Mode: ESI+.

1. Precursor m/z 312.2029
<p m="162.115" h="14"/> (C10H14N2+•), <p m="163.122" h="66"/> (C10H15N2+), <p m="175.123" h="21"/> (C11H15N2+), <p m="205.134" h="13"/>, <p m="217.133" h="38"/> (C13H17N2O+ (CH9N3O2 lost)), <p m="235.144" h="36"/> (C13H19N2O2+ (CH7N3O lost)), <p m="253.154" h="100"/> (C13H21N2O3+ (CH5N3 lost)), <p m="254.157" h="14"/>, <p m="260.139" h="17"/>, <p m="312.203" h="27"/> (precursor)
-> Best ion formula, uncertain: C14H26N5O3+. (p = 0.59). Eluted at 47 s.

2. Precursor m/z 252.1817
<p m="133.075" h="9"/> (C8H9N2+), <p m="134.082" h="7"/>, <p m="147.090" h="6"/>, <p m="162.113" h="9"/>, <p m="163.122" h="21"/> (C10H15N2+ (C2H7N3O lost)), <p m="175.123" h="49"/> (C11H15N2+ (CH7N3O lost)), <p m="193.133" h="100"/> (C11H17N2O+ (CH5N3 lost)), <p m="194.136" h="9"/>, <p m="218.130" h="9"/>, <p m="252.183" h="6"/> (precursor)
-> Likely formula C12H21N5O ([M+H]+, ion C12H22N5O+). (p = 0.93). Eluted at 72 s.

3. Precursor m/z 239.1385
<p m="84.080" h="9"/> (C5H10N+), <p m="119.059" h="14"/> (C7H7N2+), <p m="133.076" h="18"/> (C8H9N2+), <p m="148.111" h="100"/> (C10H14N+ (C2H5NO3 lost)), <p m="149.114" h="8"/>, <p m="153.102" h="20"/> (C8H13N2O+ (C4H6O2 lost)), <p m="166.122" h="15"/> (C10H16NO+ (C2H3NO2 lost)), <p m="175.122" h="57"/> (C11H15N2+ (CH2O2 + H2O lost)), <p m="211.144" h="10"/> (C11H19N2O2+ (CO lost)), <p m="221.129" h="18"/> (C12H17N2O2+ (H2O lost))
-> Likely formula C12H18N2O3 ([M+H]+, ion C12H19N2O3+). (p = 0.80). Eluted at 152 s.

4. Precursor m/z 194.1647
<p m="121.075" h="38"/> (C7H9N2+ (C4H11N lost)), <p m="122.083" h="100"/> (C7H10N2+•), <p m="123.090" h="11"/>, <p m="133.076" h="14"/>, <p m="135.091" h="30"/> (C8H11N2+ (C3H9N lost)), <p m="136.099" h="6"/>, <p m="139.087" h="12"/>, <p m="147.091" h="6"/>, <p m="177.138" h="53"/> (C11H17N2+ (NH3 lost)), <p m="178.142" h="8"/>
-> Likely formula C11H19N3 ([M+H]+, ion C11H20N3+). (p = 0.99). Eluted at 88 s.

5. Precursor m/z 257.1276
<p m="93.057" h="6"/>, <p m="95.060" h="7"/> (C5H7N2+), <p m="109.074" h="6"/>, <p m="120.068" h="15"/> (C7H8N2+•), <p m="121.076" h="5"/> (C7H9N2+), <p m="125.046" h="100"/> (C6H7NO2+•), <p m="126.049" h="6"/>, <p m="166.073" h="9"/>, <p m="211.122" h="31"/> (C14H15N2+ (CH2O2 lost)), <p m="257.127" h="65"/> (precursor)
-> The ion is C15H17N2O2+. (p = 0.95). Eluted at 180 s.

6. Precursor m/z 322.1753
<p m="98.059" h="29"/> (C5H8NO+), <p m="146.096" h="100"/> (C10H12N+), <p m="147.094" h="17"/>, <p m="148.109" h="19"/>, <p m="174.090" h="86"/> (C11H12NO+), <p m="191.117" h="28"/> (C11H15N2O+), <p m="221.129" h="26"/> (C12H17N2O2+), <p m="259.142" h="19"/> (C15H19N2O2+ (CH5NO2 lost)), <p m="305.147" h="39"/> (C16H21N2O4+ (NH3 lost)), <p m="322.176" h="30"/> (precursor)
-> Likely formula C16H23N3O4 ([M+H]+, ion C16H24N3O4+). (p = 0.73). Eluted at 147 s.

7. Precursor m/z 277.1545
<p m="105.070" h="100"/> (C8H9+), <p m="106.074" h="14"/>, <p m="185.109" h="13"/>, <p m="186.108" h="11"/>, <p m="199.122" h="49"/> (C13H15N2+ (C2H6O3 lost)), <p m="229.130" h="18"/>, <p m="241.135" h="18"/>, <p m="259.144" h="21"/> (C15H19N2O2+ (H2O lost)), <p m="275.139" h="21"/>, <p m="277.154" h="71"/> (precursor)
-> The ion is C15H21N2O3+. (p = 0.96). Eluted at 82 s.

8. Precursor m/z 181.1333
<p m="94.065" h="20"/> (C6H8N+ (C4H9NO lost)), <p m="121.075" h="16"/> (C7H9N2+ (C3H8O lost)), <p m="123.091" h="18"/> (C7H11N2+ (C3H6O lost)), <p m="124.099" h="13"/>, <p m="133.076" h="16"/> (C8H9N2+ (C2H8O lost)), <p m="135.091" h="23"/> (C8H11N2+ (C2H6O lost)), <p m="147.091" h="100"/> (C9H11N2+ (CH6O lost)), <p m="148.100" h="32"/>, <p m="163.122" h="40"/> (C10H15N2+ (H2O lost)), <p m="165.102" h="12"/> (C9H13N2O+ (CH4 lost))
-> Likely formula C10H16N2O ([M+H]+, ion C10H17N2O+). (p = 0.99). Eluted at 33 s.

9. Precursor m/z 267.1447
<p m="120.080" h="36"/> (C8H10N+), <p m="122.060" h="27"/> (C7H8NO+), <p m="122.095" h="100"/> (C8H12N+), <p m="147.091" h="25"/> (C9H11N2+), <p m="163.122" h="29"/> (C10H15N2+), <p m="165.102" h="31"/> (C9H13N2O+), <p m="166.086" h="63"/> (C9H12NO2+), <p m="181.144" h="30"/> (C9H17N4+ (C3H2O3 lost)), <p m="191.083" h="22"/>, <p m="208.105" h="22"/>
-> Likely formula C12H18N4O3 ([M+H]+, ion C12H19N4O3+). (p = 0.77). Eluted at 65 s.

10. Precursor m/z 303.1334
<p m="161.068" h="10"/>, <p m="173.105" h="9"/>, <p m="175.089" h="13"/>, <p m="195.091" h="100"/> (C13H11N2+), <p m="196.094" h="14"/>, <p m="224.093" h="12"/> (C14H12N2O+•), <p m="227.125" h="10"/>, <p m="269.135" h="10"/>, <p m="285.121" h="43"/> (C16H17N2O3+ (H2O lost)), <p m="303.131" h="13"/> (precursor)
-> Best ion formula, uncertain: C16H19N2O4+. (p = 0.55). Eluted at 146 s.

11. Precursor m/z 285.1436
<p m="148.098" h="31"/> (C9H12N2+•), <p m="149.107" h="28"/> (C9H13N2+), <p m="161.107" h="51"/> (C10H13N2+), <p m="175.123" h="26"/> (C11H15N2+), <p m="191.118" h="24"/> (C11H15N2O+ (C2H6O4 lost)), <p m="195.112" h="28"/> (C10H15N2O2+ (C3H6O3 lost)), <p m="203.117" h="100"/> (C12H15N2O+ (CH6O4 lost)), <p m="221.129" h="47"/> (C12H17N2O2+ (CH2O2 + H2O lost)), <p m="249.123" h="21"/> (C13H17N2O3+ (2 H2O lost)), <p m="285.143" h="33"/> (precursor)
-> Likely formula C13H20N2O5 ([M+H]+, ion C13H21N2O5+). (p = 0.93). Eluted at 94 s.

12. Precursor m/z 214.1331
<p m="128.062" h="5"/>, <p m="143.072" h="10"/> (C10H9N+•), <p m="144.079" h="15"/> (C10H10N+ (C3H6N2 lost)), <p m="153.071" h="7"/>, <p m="155.085" h="24"/> (C12H11+ (CH5N3 lost)), <p m="157.088" h="6"/>, <p m="180.079" h="8"/>, <p m="197.106" h="63"/> (C13H13N2+ (NH3 lost)), <p m="198.108" h="6"/>, <p m="214.132" h="100"/> (precursor)
-> Likely formula C13H15N3 ([M+H]+, ion C13H16N3+). (p = 0.99). Eluted at 213 s.

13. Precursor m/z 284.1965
<p m="133.075" h="13"/> (C8H9N2+), <p m="151.086" h="22"/> (C8H11N2O+), <p m="175.086" h="14"/>, <p m="193.097" h="46"/>, <p m="205.133" h="13"/> (C12H17N2O+ (C2H9NO2 lost)), <p m="211.107" h="16"/> (C10H15N2O3+ (C4H11N lost)), <p m="223.143" h="22"/> (C12H19N2O2+ (C2H7NO lost)), <p m="249.159" h="18"/> (C14H21N2O2+ (H2O + NH3 lost)), <p m="267.170" h="100"/> (C14H23N2O3+ (NH3 lost)), <p m="284.197" h="42"/>
-> The ion is C14H26N3O3+. (p = 0.93). Eluted at 48 s.

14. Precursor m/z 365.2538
<p m="112.111" h="37"/> (C7H14N+), <p m="129.139" h="33"/> (C7H17N2+), <p m="163.038" h="70"/> (C9H7O3+), <p m="180.102" h="18"/> (C10H14NO2+), <p m="220.096" h="100"/> (C12H14NO3+), <p m="221.099" h="15"/>, <p m="239.147" h="12"/>, <p m="291.170" h="30"/> (C16H23N2O3+ (C3H10N2 lost)), <p m="363.152" h="17"/>, <p m="365.251" h="14"/> (precursor)
-> Likely formula C19H32N4O3 ([M+H]+, ion C19H33N4O3+). (p = 0.93). Eluted at 150 s.
Possible structures for C19H32N4O3 [M+H]+ (probability): COC(=O)c1ccc(C(=O)NCCCNCCCCNCCCN)cc1, p=21%; NCCCNCCCCNCCCNC(=O)C=Cc1ccc(O)c(O)c1 (in silico), p=15%; none of these, p=64%

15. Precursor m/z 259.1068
<p m="79.054" h="10"/> (C6H7+), <p m="91.054" h="14"/> (C7H7+), <p m="103.054" h="34"/> (C8H7+), <p m="107.050" h="20"/> (C7H7O+), <p m="131.049" h="17"/> (C9H7O+), <p m="168.079" h="23"/> (C12H10N+ (C2H5NO3 lost)), <p m="169.085" h="9"/>, <p m="170.095" h="100"/> (C12H12N+ (C2H3NO3 lost)), <p m="171.100" h="17"/>, <p m="216.101" h="34"/> (C13H14NO2+ (HNCO lost))
-> Likely formula C14H14N2O3 ([M+H]+, ion C14H15N2O3+). (p = 0.99). Eluted at 211 s.
Possible structures for C14H14N2O3 [M+H]+ (probability): NC(=O)c1cccn1C(Cc1ccccc1)C(=O)O (in silico), p=9%; NC(=O)c1ccn(C(Cc2ccccc2)C(=O)O)c1 (in silico), p=8%; none of these, p=83%

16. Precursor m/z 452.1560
<p m="123.045" h="11"/>, <p m="134.060" h="14"/> (C8H8NO+), <p m="139.039" h="100"/> (C7H7O3+), <p m="151.038" h="9"/> (C8H7O3+), <p m="152.069" h="21"/> (C8H10NO2+), <p m="245.079" h="10"/> (C14H13O4+), <p m="272.095" h="22"/>, <p m="273.078" h="14"/> (C18H11NO2+•), <p m="290.103" h="32"/>, <p m="450.195" h="10"/>
-> The ion is C21H26NO10+. Class: Flavonoids. (p = 0.99). Eluted at 40 s.

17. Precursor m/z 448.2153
<p m="125.060" h="21"/>, <p m="143.071" h="15"/>, <p m="145.100" h="30"/> (C11H13+), <p m="163.111" h="100"/> (C11H15O+), <p m="173.095" h="30"/> (C12H13O+), <p m="187.112" h="35"/> (C13H15O+), <p m="191.104" h="33"/>, <p m="205.121" h="23"/> (C13H17O2+), <p m="215.105" h="26"/> (C14H15O2+), <p m="233.114" h="30"/>
-> Likely formula C20H30O10 ([M+NH4]+, ion C20H34NO10+). (p = 0.95). Eluted at 219 s.
Possible structures for C20H30O10 [M+NH4]+ (probability): CC(C=CC(=O)O)=CC=CCC(OC1OC(CO)C(O)C(O)C1O)C(C)CC(=O)O, p=41%; none of these, p=59%

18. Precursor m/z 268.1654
<p m="105.069" h="15"/> (C8H9+), <p m="147.092" h="14"/>, <p m="148.099" h="25"/> (C9H12N2+•), <p m="149.108" h="24"/>, <p m="161.107" h="43"/> (C10H13N2+), <p m="171.089" h="14"/>, <p m="187.122" h="28"/> (C12H15N2+ (CH7NO3 lost)), <p m="205.134" h="100"/> (C12H17N2O+ (CH5NO2 lost)), <p m="223.144" h="21"/> (C12H19N2O2+ (CH3NO lost)), <p m="233.128" h="40"/> (C13H17N2O2+ (H2O + NH3 lost))
-> Best ion formula, uncertain: C13H22N3O3+. (p = 0.59). Eluted at 79 s.

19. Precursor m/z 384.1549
<p m="250.132" h="27"/> (C16H16N3+), <p m="278.129" h="41"/> (C17H16N3O+), <p m="279.132" h="12"/>, <p m="294.124" h="45"/>, <p m="295.127" h="12"/>, <p m="320.140" h="15"/> (C19H18N3O2+ (CH2O2 + H2O lost)), <p m="324.133" h="100"/> (C18H18N3O3+ (C2H4O2 lost)), <p m="325.132" h="13"/>, <p m="348.133" h="22"/> (C20H18N3O3+ (2 H2O lost)), <p m="366.145" h="24"/> (C20H20N3O4+ (H2O lost))
-> Best ion formula, uncertain: C20H22N3O5+. (p = 0.59). Eluted at 178 s.

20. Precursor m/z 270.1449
<p m="123.092" h="27"/> (C7H11N2+), <p m="133.075" h="41"/> (C8H9N2+), <p m="135.091" h="76"/> (C8H11N2+), <p m="145.076" h="23"/> (C9H9N2+), <p m="147.091" h="27"/> (C9H11N2+), <p m="151.086" h="44"/> (C8H11N2O+), <p m="163.086" h="100"/> (C9H11N2O+), <p m="175.086" h="23"/> (C10H11N2O+ (C2H9NO3 lost)), <p m="189.101" h="27"/> (C11H13N2O+ (CH7NO3 lost)), <p m="235.107" h="21"/> (C12H15N2O3+ (H2O + NH3 lost))
-> Likely formula C12H19N3O4 ([M+H]+, ion C12H20N3O4+). (p = 0.76). Eluted at 32 s.

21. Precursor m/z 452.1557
<p m="121.028" h="7"/> (C7H5O2+), <p m="134.059" h="9"/> (C8H8NO+), <p m="139.038" h="100"/> (C7H7O3+), <p m="140.041" h="7"/>, <p m="151.039" h="7"/> (C8H7O3+), <p m="152.069" h="15"/> (C8H10NO2+), <p m="245.080" h="8"/> (C14H13O4+), <p m="272.090" h="20"/> (C15H14NO4+), <p m="273.075" h="15"/> (C15H13O5+), <p m="290.101" h="24"/> (C15H16NO5+)
-> The ion is C21H26NO10+. Class: Flavonoids. (p = 0.99). Eluted at 64 s.

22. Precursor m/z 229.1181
<p m="122.083" h="57"/> (C7H10N2+•), <p m="123.055" h="57"/> (C6H7N2O+), <p m="123.091" h="55"/> (C7H11N2+), <p m="135.091" h="40"/> (C8H11N2+ (C2H6O4 lost)), <p m="138.078" h="95"/> (C7H10N2O+•), <p m="139.086" h="64"/> (C7H11N2O+ (C3H6O3 lost)), <p m="147.092" h="22"/> (C9H11N2+ (CH6O4 lost)), <p m="149.068" h="22"/>, <p m="151.085" h="100"/> (C8H11N2O+ (C2H6O3 lost)), <p m="229.118" h="19"/> (precursor)
-> Likely formula C10H16N2O4 ([M+H]+, ion C10H17N2O4+). Class: Diazines. (p = 0.98). Eluted at 35 s.
Possible structures for C10H16N2O4 [M+H]+ (probability): 1-(5-ethylpyrazin-2-yl)butane-1,2,3,4-tetrol, CCc1cnc(C(O)C(O)C(O)CO)cn1, p=18%; 1-(6-ethylpyrazin-2-yl)butane-1,2,3,4-tetrol, CCc1cncc(C(O)C(O)C(O)CO)n1, p=14%; 1-(5,6-dimethylpyrazin-2-yl)butane-1,2,3,4-tetrol, Cc1ncc(C(O)C(O)C(O)CO)nc1C, p=4%; none of these, p=64%

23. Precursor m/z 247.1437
<p m="91.055" h="20"/> (C7H7+), <p m="147.091" h="51"/> (C9H11N2+), <p m="171.091" h="55"/> (C11H11N2+ (C3H8O2 lost)), <p m="172.099" h="70"/> (C11H12N2+•), <p m="185.106" h="18"/> (C12H13N2+ (C2H6O2 lost)), <p m="203.153" h="12"/> (C13H19N2+ (CO2 lost)), <p m="211.123" h="43"/> (C14H15N2+ (2 H2O lost)), <p m="229.133" h="100"/> (C14H17N2O+ (H2O lost)), <p m="230.135" h="13"/>, <p m="247.143" h="44"/> (precursor)
-> The ion is C14H19N2O2+. (p = 0.99). Eluted at 77 s.

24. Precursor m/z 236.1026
<p m="107.061" h="49"/> (C6H7N2+), <p m="114.105" h="22"/>, <p m="125.070" h="84"/> (C6H9N2O+), <p m="133.077" h="20"/>, <p m="146.060" h="34"/> (C9H8NO+ (C2H6N2O2 lost)), <p m="148.076" h="28"/> (C9H10NO+ (C2H4N2O2 lost)), <p m="162.102" h="80"/> (C9H12N3+ (C2H2O3 lost)), <p m="190.097" h="100"/> (C10H12N3O+ (CH2O2 lost)), <p m="191.081" h="64"/> (C10H11N2O2+ (CH3NO lost)), <p m="236.102" h="34"/> (precursor)
-> Best ion formula, uncertain: C11H14N3O3+. (p = 0.62). Eluted at 62 s.

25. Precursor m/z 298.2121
<p m="133.076" h="17"/> (C8H9N2+), <p m="135.053" h="8"/>, <p m="151.086" h="22"/> (C8H11N2O+), <p m="175.086" h="15"/>, <p m="193.097" h="48"/>, <p m="211.108" h="24"/> (C10H15N2O3+ (C5H13N lost)), <p m="263.173" h="15"/> (C15H23N2O2+ (H2O + NH3 lost)), <p m="281.185" h="100"/> (C15H25N2O3+ (NH3 lost)), <p m="282.188" h="14"/>, <p m="298.212" h="53"/> (precursor)
-> The ion is C15H28N3O3+. (p = 0.99). Eluted at 126 s.

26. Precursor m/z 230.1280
<p m="107.049" h="5"/> (C7H7O+), <p m="153.070" h="8"/> (C12H9+ (CH7N3O lost)), <p m="159.067" h="9"/> (C10H9NO+•), <p m="160.076" h="8"/> (C10H10NO+ (C3H6N2 lost)), <p m="171.080" h="6"/> (C12H11O+ (CH5N3 lost)), <p m="188.080" h="9"/> (C10H10N3O+ (C3H6 lost)), <p m="188.106" h="6"/> (C12H14NO+ (CH2N2 lost)), <p m="213.102" h="51"/> (C13H13N2O+ (NH3 lost)), <p m="214.104" h="6"/>, <p m="230.128" h="100"/> (precursor)
-> The ion is C13H16N3O+. (p = 0.98). Eluted at 160 s.

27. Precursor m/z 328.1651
<p m="143.072" h="5"/>, <p m="144.081" h="100"/> (C10H10N+), <p m="145.086" h="14"/>, <p m="147.088" h="5"/>, <p m="163.039" h="18"/> (C9H7O3+), <p m="163.123" h="13"/> (C10H15N2+), <p m="173.106" h="5"/> (C11H13N2+), <p m="175.122" h="5"/> (C11H15N2+), <p m="253.155" h="15"/>, <p m="326.220" h="6"/>
-> Likely formula C18H21N3O3 ([M+H]+, ion C18H22N3O3+). (p = 0.71). Eluted at 69 s.

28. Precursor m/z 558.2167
<p m="147.043" h="100"/> (C9H7O2+), <p m="148.047" h="8"/>, <p m="230.101" h="16"/> (C10H16NO5+), <p m="248.112" h="45"/> (C10H18NO6+), <p m="249.116" h="10"/>, <p m="266.122" h="11"/> (C10H20NO7+), <p m="293.102" h="40"/> (C15H17O6+), <p m="556.244" h="8"/>, <p m="556.271" h="9"/>, <p m="558.220" h="9"/> (precursor)
-> Likely formula C25H35NO13 ([M+H]+, ion C25H36NO13+). (p = 0.91). Eluted at 172 s.

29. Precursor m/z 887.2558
<p m="271.059" h="100"/> (C15H11O5+), <p m="272.062" h="17"/>, <p m="433.111" h="16"/> (C21H21O10+), <p m="434.115" h="4"/>, <p m="725.204" h="18"/> (C36H37O16+), <p m="726.208" h="8"/>, <p m="887.256" h="9"/> (precursor)
-> Likely formula C42H47O21 ([M]+, ion C42H47O21+). (p = 0.92). Eluted at 194 s.
Possible structures for C42H47O21 [M]+ (probability): Pelargonidin 3-(4'''-p-coumarylrutinoside)-5-glucoside, CC1OC(OCC2OC(Oc3cc4c(OC5OC(CO)C(O)C(O)C5O)cc(O)cc4[o+]c3-c3ccc(O)cc3)C(O)C(O)C2O)C(O)C(O)C1OC(=O)C=Cc1ccc(O)cc1, p=46%; none of these, p=54%

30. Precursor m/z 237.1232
<p m="145.076" h="65"/> (C9H9N2+ (C3H8O3 lost)), <p m="146.083" h="64"/> (C9H10N2+•), <p m="147.090" h="25"/> (C9H11N2+ (C3H6O3 lost)), <p m="148.076" h="27"/> (C9H10NO+ (C3H7NO2 lost)), <p m="159.091" h="100"/> (C10H11N2+ (C2H6O3 lost)), <p m="173.107" h="36"/> (C11H13N2+ (CH2O2 + H2O lost)), <p m="192.065" h="42"/> (C10H10NO3+ (C2H7N lost)), <p m="201.102" h="27"/> (C12H13N2O+ (2 H2O lost)), <p m="219.112" h="35"/> (C12H15N2O2+ (H2O lost)), <p m="237.123" h="51"/> (precursor)
-> The ion is C12H17N2O3+. (p = 0.99). Eluted at 27 s.

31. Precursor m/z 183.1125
<p m="107.061" h="28"/>, <p m="108.068" h="85"/> (C6H8N2+•), <p m="109.075" h="100"/> (C6H9N2+ (C3H6O2 lost)), <p m="121.077" h="66"/> (C7H9N2+ (C2H6O2 lost)), <p m="122.083" h="37"/> (C7H10N2+•), <p m="132.068" h="98"/> (C8H8N2+•), <p m="135.091" h="24"/> (C8H11N2+ (CH4O2 lost)), <p m="145.076" h="36"/>, <p m="147.091" h="94"/> (C9H11N2+ (2 H2O lost)), <p m="165.102" h="41"/> (C9H13N2O+ (H2O lost))
-> Likely formula C9H14N2O2 ([M+H]+, ion C9H15N2O2+). Class: Diazines. (p = 0.98). Eluted at 56 s.

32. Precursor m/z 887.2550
<p m="271.059" h="100"/> (C15H11O5+), <p m="272.062" h="17"/>, <p m="433.112" h="14"/> (C21H21O10+), <p m="434.114" h="3"/>, <p m="563.218" h="4"/>, <p m="725.204" h="16"/> (C36H37O16+), <p m="726.208" h="7"/>, <p m="884.491" h="3"/>, <p m="887.255" h="8"/> (precursor)
-> Likely formula C42H47O21 ([M]+, ion C42H47O21+). (p = 0.92). Eluted at 222 s.
Possible structures for C42H47O21 [M]+ (probability): Pelargonidin 3-(4'''-p-coumarylrutinoside)-5-glucoside, CC1OC(OCC2OC(Oc3cc4c(OC5OC(CO)C(O)C(O)C5O)cc(O)cc4[o+]c3-c3ccc(O)cc3)C(O)C(O)C2O)C(O)C(O)C1OC(=O)C=Cc1ccc(O)cc1, p=46%; none of these, p=54%

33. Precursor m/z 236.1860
<p m="135.091" h="18"/> (C8H11N2+), <p m="136.098" h="14"/> (C8H12N2+•), <p m="147.090" h="5"/>, <p m="153.101" h="7"/>, <p m="177.138" h="100"/> (C11H17N2+ (CH5N3 lost)), <p m="178.140" h="8"/>
-> Likely formula C12H21N5 ([M+H]+, ion C12H22N5+). (p = 0.98). Eluted at 165 s.

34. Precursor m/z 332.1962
<p m="103.054" h="7"/> (C8H7+), <p m="105.070" h="39"/> (C8H9+), <p m="146.062" h="9"/>, <p m="188.070" h="18"/> (C11H10NO2+), <p m="193.095" h="9"/>, <p m="297.160" h="17"/> (C18H21N2O2+ (H2O + NH3 lost)), <p m="315.169" h="100"/> (C18H23N2O3+ (NH3 lost)), <p m="316.173" h="18"/>, <p m="330.206" h="11"/>, <p m="332.197" h="71"/> (precursor)
-> The ion is C18H26N3O3+. (p = 0.94). Eluted at 144 s.

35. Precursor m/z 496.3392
<p m="104.109" h="10"/>, <p m="125.001" h="11"/>, <p m="162.051" h="4"/>, <p m="184.073" h="100"/> (C5H15NO4P+), <p m="185.079" h="5"/>, <p m="258.108" h="8"/> (C8H21NO6P+), <p m="313.271" h="8"/>, <p m="478.334" h="11"/>, <p m="496.341" h="17"/> (precursor)
-> The ion is C24H51NO7P+. Class: Glycerophospholipids. Another ion of the same compound would help confirm this. (p = 0.95). Eluted at 392 s.

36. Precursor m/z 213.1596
<p m="109.076" h="28"/> (C6H9N2+), <p m="133.075" h="36"/> (C8H9N2+ (C3H12O2 lost)), <p m="137.107" h="39"/> (C8H13N2+ (C3H8O2 lost)), <p m="138.114" h="71"/>, <p m="147.091" h="40"/> (C9H11N2+ (C2H10O2 lost)), <p m="151.123" h="42"/> (C9H15N2+ (C2H6O2 lost)), <p m="165.103" h="59"/> (C9H13N2O+ (C2H8O lost)), <p m="177.138" h="32"/> (C11H17N2+ (2 H2O lost)), <p m="195.149" h="100"/> (C11H19N2O+ (H2O lost)), <p m="213.160" h="38"/> (precursor)
-> Likely formula C11H20N2O2 ([M+H]+, ion C11H21N2O2+). Class: Azoles. (p = 0.97). Eluted at 35 s.

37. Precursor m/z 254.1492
<p m="109.076" h="53"/> (C6H9N2+), <p m="133.076" h="100"/> (C8H9N2+), <p m="145.076" h="41"/> (C9H9N2+), <p m="147.091" h="60"/> (C9H11N2+), <p m="149.107" h="28"/> (C9H13N2+), <p m="159.091" h="35"/> (C10H11N2+ (C2H9NO3 lost)), <p m="177.102" h="25"/> (C10H13N2O+ (C2H7NO2 lost)), <p m="189.104" h="26"/>, <p m="209.128" h="34"/> (C11H17N2O2+ (CH3NO lost)), <p m="219.113" h="25"/> (C12H15N2O2+ (H2O + NH3 lost))
-> The ion is C12H20N3O3+. Another ion of the same compound would help confirm this. (p = 0.92). Eluted at 60 s.

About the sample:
Species: Solanum tuberosum
Mass spectrometer: maXis
Study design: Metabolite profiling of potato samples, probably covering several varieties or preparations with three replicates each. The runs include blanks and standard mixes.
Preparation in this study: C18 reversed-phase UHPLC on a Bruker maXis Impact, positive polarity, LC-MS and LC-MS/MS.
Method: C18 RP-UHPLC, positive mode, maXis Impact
Title: Food potato 2018
Tags: Food, potato
Accession: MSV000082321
